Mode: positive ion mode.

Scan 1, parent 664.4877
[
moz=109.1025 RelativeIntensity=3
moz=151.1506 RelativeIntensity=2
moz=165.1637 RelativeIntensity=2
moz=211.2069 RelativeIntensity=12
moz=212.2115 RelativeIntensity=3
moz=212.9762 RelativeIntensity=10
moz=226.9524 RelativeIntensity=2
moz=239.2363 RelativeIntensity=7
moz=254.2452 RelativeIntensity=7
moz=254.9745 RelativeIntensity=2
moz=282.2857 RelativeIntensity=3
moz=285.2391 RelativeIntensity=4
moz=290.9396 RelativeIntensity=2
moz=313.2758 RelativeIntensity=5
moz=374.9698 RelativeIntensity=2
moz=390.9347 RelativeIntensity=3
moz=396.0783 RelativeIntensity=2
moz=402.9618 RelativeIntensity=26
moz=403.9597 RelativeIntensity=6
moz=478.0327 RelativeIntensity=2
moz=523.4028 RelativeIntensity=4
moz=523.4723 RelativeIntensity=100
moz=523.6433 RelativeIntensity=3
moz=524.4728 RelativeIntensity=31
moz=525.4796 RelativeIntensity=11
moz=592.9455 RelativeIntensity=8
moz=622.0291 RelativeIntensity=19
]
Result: Lipid: PE 30:0 (C35H70NO8P, [M+H]+). Only the total of carbons and double bonds is known. Elutes at 20.4 min.
Annotated peaks: 523.4723 C33H63O4+; 313.2758 C19H37O3+; 254.2452 C16H32NO+; 239.2363 C16H31O+; 211.2069 C14H27O+

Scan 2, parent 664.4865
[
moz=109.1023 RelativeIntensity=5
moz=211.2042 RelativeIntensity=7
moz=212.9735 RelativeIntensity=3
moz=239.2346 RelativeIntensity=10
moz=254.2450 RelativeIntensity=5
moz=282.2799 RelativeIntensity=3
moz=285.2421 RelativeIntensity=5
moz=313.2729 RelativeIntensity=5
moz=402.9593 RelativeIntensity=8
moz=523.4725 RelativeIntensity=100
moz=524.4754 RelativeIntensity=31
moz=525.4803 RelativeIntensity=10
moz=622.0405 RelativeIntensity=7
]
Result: The ion is C35H71NO8P+. Likely class: Glycerophospholipids. Confidence 1.00. Elutes at 20.5 min.
Annotated peaks: 523.4725 C33H63O4+; 313.2729 C19H37O3+; 285.2421 C17H33O3+; 254.2450 C16H32NO+; 239.2346 C16H31O+; 211.2042 C14H27O+; 109.1023 C8H13+

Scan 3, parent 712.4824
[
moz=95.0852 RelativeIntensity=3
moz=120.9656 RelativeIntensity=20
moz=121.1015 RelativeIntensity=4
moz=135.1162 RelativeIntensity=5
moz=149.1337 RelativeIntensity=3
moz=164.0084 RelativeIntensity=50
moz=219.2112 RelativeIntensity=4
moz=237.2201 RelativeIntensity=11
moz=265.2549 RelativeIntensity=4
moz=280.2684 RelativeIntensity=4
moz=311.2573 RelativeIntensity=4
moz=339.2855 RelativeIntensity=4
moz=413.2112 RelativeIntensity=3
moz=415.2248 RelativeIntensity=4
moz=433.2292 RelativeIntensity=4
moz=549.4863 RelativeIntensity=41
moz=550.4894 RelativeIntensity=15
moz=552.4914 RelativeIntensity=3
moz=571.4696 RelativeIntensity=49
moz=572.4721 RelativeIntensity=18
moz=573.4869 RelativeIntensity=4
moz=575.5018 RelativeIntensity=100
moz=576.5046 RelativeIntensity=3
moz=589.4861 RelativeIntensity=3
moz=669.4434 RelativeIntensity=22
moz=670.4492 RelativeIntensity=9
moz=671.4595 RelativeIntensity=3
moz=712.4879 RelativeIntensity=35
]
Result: Likely formula C37H72NO8P ([M+Na]+, ion C37H72NNaO8P+). Likely class: Glycerophospholipids. Confidence 0.93. Elutes at 19.7 min.
Annotated peaks: 712.4879 C37H72NNaO8P+ (precursor); 669.4434 C35H67NaO8P+ (loss of C2H5N); 575.5018 C35H68NaO4+; 573.4869 C35H66NaO4+; 571.4696 C35H64NaO4+; 219.2112 C16H27+; 164.0084 C2H8NNaO4P+; 121.1015 C9H13+

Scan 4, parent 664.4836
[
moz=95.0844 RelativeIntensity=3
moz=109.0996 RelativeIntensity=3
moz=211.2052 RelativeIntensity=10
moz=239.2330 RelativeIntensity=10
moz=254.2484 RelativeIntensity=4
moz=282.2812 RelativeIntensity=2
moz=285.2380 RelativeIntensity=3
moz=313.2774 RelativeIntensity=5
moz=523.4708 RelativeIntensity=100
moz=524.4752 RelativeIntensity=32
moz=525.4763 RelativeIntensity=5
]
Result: The ion is C35H71NO8P+. Likely class: Glycerophospholipids. Confidence 1.00. Elutes at 20.5 min.
Annotated peaks: 523.4708 C33H63O4+; 254.2484 C16H32NO+; 211.2052 C14H27O+

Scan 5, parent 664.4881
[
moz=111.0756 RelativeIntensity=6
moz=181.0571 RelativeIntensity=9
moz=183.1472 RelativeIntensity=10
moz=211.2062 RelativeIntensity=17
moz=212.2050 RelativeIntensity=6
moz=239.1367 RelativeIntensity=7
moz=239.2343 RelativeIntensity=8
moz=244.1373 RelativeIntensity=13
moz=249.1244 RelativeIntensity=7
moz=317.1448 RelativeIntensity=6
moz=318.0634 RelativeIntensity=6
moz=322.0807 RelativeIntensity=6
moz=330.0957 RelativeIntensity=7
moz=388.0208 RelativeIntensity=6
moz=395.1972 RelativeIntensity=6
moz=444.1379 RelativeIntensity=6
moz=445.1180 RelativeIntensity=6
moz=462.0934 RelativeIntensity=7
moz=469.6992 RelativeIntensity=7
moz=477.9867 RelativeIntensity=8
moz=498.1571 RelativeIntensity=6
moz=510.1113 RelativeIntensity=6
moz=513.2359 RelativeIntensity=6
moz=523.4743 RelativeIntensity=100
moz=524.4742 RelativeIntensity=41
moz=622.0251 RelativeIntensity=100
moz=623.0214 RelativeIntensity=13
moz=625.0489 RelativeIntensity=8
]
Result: [M+H]+ of PE 30:0, C35H70NO8P (rule-based lipid annotation). Elutes at 18.5 min.
Annotated peaks: 523.4743 C33H63O4+; 249.1244 C11H22O4P+; 239.2343 C16H31O+; 211.2062 C14H27O+

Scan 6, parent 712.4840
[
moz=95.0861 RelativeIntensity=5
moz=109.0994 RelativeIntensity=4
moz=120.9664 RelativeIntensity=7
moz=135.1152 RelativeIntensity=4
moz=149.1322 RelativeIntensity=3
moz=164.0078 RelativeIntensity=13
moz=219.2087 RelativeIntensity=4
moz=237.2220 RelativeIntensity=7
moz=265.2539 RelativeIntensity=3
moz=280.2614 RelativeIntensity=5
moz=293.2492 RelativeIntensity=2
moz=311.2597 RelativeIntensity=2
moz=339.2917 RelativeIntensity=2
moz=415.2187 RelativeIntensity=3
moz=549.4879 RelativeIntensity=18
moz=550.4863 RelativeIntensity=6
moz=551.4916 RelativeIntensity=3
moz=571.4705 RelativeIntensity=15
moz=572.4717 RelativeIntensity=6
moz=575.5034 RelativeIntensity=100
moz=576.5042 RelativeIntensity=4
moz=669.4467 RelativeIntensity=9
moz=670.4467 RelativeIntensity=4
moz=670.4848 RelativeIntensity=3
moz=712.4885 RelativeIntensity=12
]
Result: Likely formula C37H72NO8P ([M+Na]+, ion C37H72NNaO8P+). Likely class: Glycerophospholipids. Confidence 0.92. Elutes at 18.9 min.
Annotated peaks: 712.4885 C37H72NNaO8P+ (precursor); 669.4467 C35H67NaO8P+ (loss of C2H5N); 575.5034 C35H68NaO4+; 571.4705 C35H64NaO4+; 237.2220 C16H29O+; 164.0078 C2H8NNaO4P+; 95.0861 C7H11+

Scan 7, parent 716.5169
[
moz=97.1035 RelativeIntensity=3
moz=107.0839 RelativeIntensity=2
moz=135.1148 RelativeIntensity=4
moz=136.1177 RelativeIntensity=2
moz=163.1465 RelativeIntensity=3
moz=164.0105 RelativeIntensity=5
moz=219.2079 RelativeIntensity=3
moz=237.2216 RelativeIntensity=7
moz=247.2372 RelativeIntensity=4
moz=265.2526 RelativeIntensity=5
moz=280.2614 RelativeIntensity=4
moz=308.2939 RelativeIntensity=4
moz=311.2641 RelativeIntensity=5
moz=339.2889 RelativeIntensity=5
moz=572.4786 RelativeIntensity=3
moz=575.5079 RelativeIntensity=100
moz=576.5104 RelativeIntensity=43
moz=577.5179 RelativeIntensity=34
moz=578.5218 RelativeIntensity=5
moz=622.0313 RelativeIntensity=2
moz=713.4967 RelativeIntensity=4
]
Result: Likely formula C39H74NO8P ([M+H]+, ion C39H75NO8P+). Likely class: Glycerophospholipids. Confidence 0.94. Elutes at 18.7 min.
Annotated peaks: 577.5179 C37H69O4+; 575.5079 C37H67O4+; 339.2889 C21H39O3+; 280.2614 C18H34NO+; 265.2526 C18H33O+; 237.2216 C16H29O+; 164.0105 C4H7NO4P+

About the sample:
Source given for the study: Colostethus panamansis
MS platform: maXis
Study design: Bacterial isolates cultured from the skin of Panamanian rocket frogs were extracted and profiled by LC-MS/MS to map metabolites onto a 3D frog model. Isolates come from dorsal and ventral body regions of four frogs. Controls include an R2A medium blank and pure compounds.
Sample: medium: R2A broth; extract: ethyl acetate; setting: ventral skin
Dataset: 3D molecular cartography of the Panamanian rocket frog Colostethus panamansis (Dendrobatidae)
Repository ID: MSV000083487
